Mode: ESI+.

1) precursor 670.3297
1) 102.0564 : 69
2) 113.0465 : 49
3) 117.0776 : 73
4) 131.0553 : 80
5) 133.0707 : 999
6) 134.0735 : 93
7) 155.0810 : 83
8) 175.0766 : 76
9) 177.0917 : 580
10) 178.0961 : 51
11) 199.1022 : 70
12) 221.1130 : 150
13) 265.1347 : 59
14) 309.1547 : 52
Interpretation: C35H41FN9O4+ fits the precursor and fragments; [M+H]+ of C35H40FN9O4. Structure not assigned. RT 3.6 min.
Peak assignments: m/z 309.1547 C14H21N4O4+; m/z 175.0766 C8H12FO3+; m/z 155.0810 C7H11N2O2+

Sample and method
Acquired on: Bruker maXis II
Preparation in this study: Sec-butanol extracts of ISP2 cultures, desferrioxamine-rich fractions, LC-MS on a Bruker maXis II.
Run type: medium control
Medium: ISP2
Dataset: Lupine rhizosphere culture collection - Streptomyces sp. S29 coculture dataset
MassIVE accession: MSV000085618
